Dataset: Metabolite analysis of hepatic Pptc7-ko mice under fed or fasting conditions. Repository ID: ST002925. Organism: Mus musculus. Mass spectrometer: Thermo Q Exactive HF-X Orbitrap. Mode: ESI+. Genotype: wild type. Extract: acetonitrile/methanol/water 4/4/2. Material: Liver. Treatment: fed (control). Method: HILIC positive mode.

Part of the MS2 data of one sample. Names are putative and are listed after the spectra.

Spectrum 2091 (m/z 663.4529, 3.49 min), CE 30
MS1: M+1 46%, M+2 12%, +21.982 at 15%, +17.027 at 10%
strong (>30%): 439.2028 [C26H32O4P+] 495.2654 [C30H40O4P+ (loss of C12H24)]
medium (5-30%): 383.1401 [C22H24O4P+] 551.3280 [C34H48O4P+ (loss of C8H16)]
weak (<5%): 57.0706
Spectrum 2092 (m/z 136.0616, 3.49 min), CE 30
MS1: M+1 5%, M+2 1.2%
strong (>30%): 136.0618 [C5H6N5+ precursor]
weak (<5%): 94.0404 [C4H4N3+ (loss of CH2N2)] 119.0353 [C5H3N4+ (loss of NH3)]
Spectrum 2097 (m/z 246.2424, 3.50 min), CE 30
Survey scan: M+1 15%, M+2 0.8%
strong (>30%): 246.2426 [C14H32NO2+ precursor]
weak (<5%): 70.0658 88.0762 102.0917 106.0865 228.2320 [C14H30NO+ (loss of H2O)]
Spectrum 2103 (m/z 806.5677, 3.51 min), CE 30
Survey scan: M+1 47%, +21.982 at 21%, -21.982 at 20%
strong (>30%): 184.0732 [C5H15NO4P+]
medium (5-30%): 86.0969 [C5H12N+]
weak (<5%): 124.9998
Spectrum 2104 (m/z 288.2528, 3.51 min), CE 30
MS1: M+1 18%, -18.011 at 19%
strong (>30%): 88.0761 [C4H10NO+] 106.0865 [C4H12NO2+ (loss of C12H22O)] 227.2002 [C14H27O2+ (loss of C2H7NO)] 288.2529 [C16H34NO3+ precursor]
medium (5-30%): 70.0657 [C4H8N+] 270.2423 [C16H32NO2+ (loss of H2O)]
weak (<5%): 57.0705 71.0861 [C5H11+] 102.0916 123.9406 183.1742 184.1693 202.1799 270.2786
Spectrum 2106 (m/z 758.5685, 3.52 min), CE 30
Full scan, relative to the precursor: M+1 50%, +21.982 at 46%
strong (>30%): 184.0733 [C5H15NO4P+]
weak (<5%): 86.0969 [C5H12N+]
Spectrum 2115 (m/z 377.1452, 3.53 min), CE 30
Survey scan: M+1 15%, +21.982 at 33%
strong (>30%): 243.0876 377.1454 [C17H21N4O6+ precursor]
medium (5-30%): 69.0341 [C4H5O+] 99.0445 [C5H7O2+] 294.1889 303.1895 359.1347 [C17H19N4O5+ (loss of H2O)]
weak (<5%): 57.0342 [C3H5O+] 71.0497 [C4H7O+] 75.0446 [C3H7O2+] 81.0341 [C5H5O+] 117.0550 [C5H9O3+] 293.1856 293.2050 302.1864 359.2522
Spectrum 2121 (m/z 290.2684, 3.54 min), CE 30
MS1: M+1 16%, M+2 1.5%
strong (>30%): 228.2320 [C14H30NO+ (loss of C2H6O2)] 290.2686 [C16H36NO3+ precursor]
weak (<5%): 88.0761 [C4H10NO+] 102.0916 272.2579 [C16H34NO2+ (loss of H2O)]
Spectrum 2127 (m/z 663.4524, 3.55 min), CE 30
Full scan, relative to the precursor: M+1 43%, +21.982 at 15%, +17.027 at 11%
strong (>30%): 439.2028 [C26H32O4P+] 495.2654 [C30H40O4P+ (loss of C12H24)]
medium (5-30%): 383.1401 [C22H24O4P+] 551.3279 [C34H48O4P+ (loss of C8H16)]
weak (<5%): 57.0705
Spectrum 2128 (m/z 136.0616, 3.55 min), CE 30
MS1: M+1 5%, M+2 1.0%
strong (>30%): 136.0618 [C5H6N5+ precursor]
weak (<5%): 94.0403 [C4H4N3+ (loss of CH2N2)] 119.0354 [C5H3N4+ (loss of NH3)]
Spectrum 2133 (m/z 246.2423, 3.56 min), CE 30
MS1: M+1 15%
strong (>30%): 246.2426 [C14H32NO2+ precursor]
weak (<5%): 70.0657 88.0762 102.0917 106.0865 228.2320 [C14H30NO+ (loss of H2O)]
Spectrum 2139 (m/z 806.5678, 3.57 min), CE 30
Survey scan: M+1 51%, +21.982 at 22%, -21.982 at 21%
strong (>30%): 184.0733 [C5H15NO4P+]
medium (5-30%): 86.0969 [C5H12N+]
weak (<5%): 124.9999
Spectrum 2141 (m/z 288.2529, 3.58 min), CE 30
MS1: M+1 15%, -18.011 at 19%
strong (>30%): 88.0762 [C4H10NO+] 106.0866 [C4H12NO2+ (loss of C12H22O)] 227.2003 [C14H27O2+ (loss of C2H7NO)] 288.2530 [C16H34NO3+ precursor]
medium (5-30%): 70.0657 [C4H8N+] 270.2424 [C16H32NO2+ (loss of H2O)]
weak (<5%): 57.0705 71.0861 [C5H11+] 102.0917 183.1743 184.1694 202.1798 242.2476 270.2784
Spectrum 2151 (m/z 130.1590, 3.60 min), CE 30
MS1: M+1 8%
strong (>30%): 130.1590 [C8H20N+ precursor]
medium (5-30%): 57.0705 [C4H9+ (loss of C4H11N)] 74.0970 [C4H12N+ (loss of C4H8)]
weak (<5%): 70.0656 71.0306 86.0606
Spectrum 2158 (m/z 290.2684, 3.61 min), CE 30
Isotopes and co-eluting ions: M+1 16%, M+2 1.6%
strong (>30%): 228.2319 [C14H30NO+ (loss of C2H6O2)] 290.2685 [C16H36NO3+ precursor]
weak (<5%): 88.0761 [C4H10NO+] 102.0916 272.2578 [C16H34NO2+ (loss of H2O)]
Spectrum 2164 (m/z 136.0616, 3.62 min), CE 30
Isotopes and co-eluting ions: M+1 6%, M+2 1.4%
strong (>30%): 136.0618 [C5H6N5+ precursor]
weak (<5%): 94.0404 [C4H4N3+ (loss of CH2N2)] 119.0353 [C5H3N4+ (loss of NH3)]
Spectrum 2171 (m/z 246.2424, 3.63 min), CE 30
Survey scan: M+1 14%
strong (>30%): 246.2425 [C14H32NO2+ precursor]
weak (<5%): 70.0657 88.0761 102.0917 106.0865 184.2057 [C12H26N+ (loss of C2H6O2)] 228.2319 [C14H30NO+ (loss of H2O)]
Spectrum 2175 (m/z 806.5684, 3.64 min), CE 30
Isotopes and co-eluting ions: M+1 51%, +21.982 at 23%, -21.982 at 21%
strong (>30%): 184.0733 [C5H15NO4P+]
medium (5-30%): 86.0969 [C5H12N+]
weak (<5%): 124.9999

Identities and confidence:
2091 (663.4529): Tris(2,4-di-tert-butylphenyl)phosphate, C42H63O4P, [M+H]+, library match (level 2). SMILES c1(C(C)(C)C)cc(C(C)(C)C)ccc1OP(=O)(Oc1ccc(C(C)(C)C)cc1C(C)(C)C)Oc1ccc(C(C)(C)C)cc1C(C)(C)C. Class: Organic acids and derivatives > Organic phosphoric acids and derivatives.
2092 (136.0616): The ion is C5H6N5+. May be an in-source fragment.
2097 (246.2424): The ion is C14H32NO2+. Class: Fatty Acyls.
2103 (806.5677): PC 38:6, C46H80NO8P, [M+H]+; phosphatidylcholine by its class-specific fragments. Only the total of carbons and double bonds is known.
2104 (288.2528): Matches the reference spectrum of Lauryl diethanolamide. Formula C16H33NO3, ion [M+H]+, structure C(CCCCCCC)CCCC(=O)N(CCO)CCO. The spectrum does not place double bonds or branches. Compound class: Lipids and lipid-like molecules / Fatty Acyls.
2106 (758.5685): [M+H]+ of PC 34:2, C42H80NO8P.
2115 (377.1452): Riboflavin, C17H20N4O6, [M+H]+, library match (level 2). SMILES Cc1cc2nc3c(=O)[nH]c(=O)nc-3n(CC(O)C(O)C(O)CO)c2cc1C Stereochemistry is not determined. Class: Pteridines and derivatives.
2121 (290.2684): C16H36NO3+; most likely C16H35NO3 as [M+H]+. No structure assigned.
Candidates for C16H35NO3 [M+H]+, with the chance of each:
N,N-bis(2-hydroxyethyl)dodecan-1-amine oxide, CCCCCCCCCCCC[N+]([O-])(CCO)CCO 23%
2-[decyl-[2-(2-hydroxyethoxy)ethyl]amino]ethanol, CCCCCCCCCCN(CCO)CCOCCO 21%
1-[bis(2-hydroxyethyl)amino]dodecan-2-ol, CCCCCCCCCCC(O)CN(CCO)CCO 5%
something else 51%
2127 (663.4524): [M+H]+, C42H63O4P, CC(C)(C)c1ccc(OP(=O)(Oc2ccc(C(C)(C)C)cc2C(C)(C)C)Oc2ccc(C(C)(C)C)cc2C(C)(C)C)c(C(C)(C)C)c1, Tris(2,4-di-tert-butylphenyl)phosphate [level 2]. Class: Organic acids and derivatives > Organic phosphoric acids and derivatives.
2128 (136.0616): The ion is C5H6N5+. May be an in-source fragment.
2133 (246.2423): The ion is C14H32NO2+. Class: Fatty Acyls.
2139 (806.5678): phosphatidylcholine; PC 38:6; C46H80NO8P; [M+H]+.
2141 (288.2529): Neutral formula C16H33NO3 ([M+H]+); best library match Lauryl diethanolamide, SMILES CCCCCCCCCCCC(=O)N(CCO)CCO. Chain isomers are possible. Belongs to Fatty Acyls.
2151 (130.1590): The ion is C8H20N+. Class: Organonitrogen compounds.
2158 (290.2684): C16H36NO3+; most likely C16H35NO3 as [M+H]+. No structure assigned.
Candidates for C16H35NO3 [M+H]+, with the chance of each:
N,N-bis(2-hydroxyethyl)dodecan-1-amine oxide, CCCCCCCCCCCC[N+]([O-])(CCO)CCO 23%
2-[decyl-[2-(2-hydroxyethoxy)ethyl]amino]ethanol, CCCCCCCCCCN(CCO)CCOCCO 21%
1-[bis(2-hydroxyethyl)amino]dodecan-2-ol, CCCCCCCCCCC(O)CN(CCO)CCO 5%
something else 51%
2164 (136.0616): The ion is C5H6N5+. May be an in-source fragment.
2171 (246.2424): The ion is C14H32NO2+.
2175 (806.5684): [M+H]+ of PC 38:6, C46H80NO8P (rule-based lipid annotation).
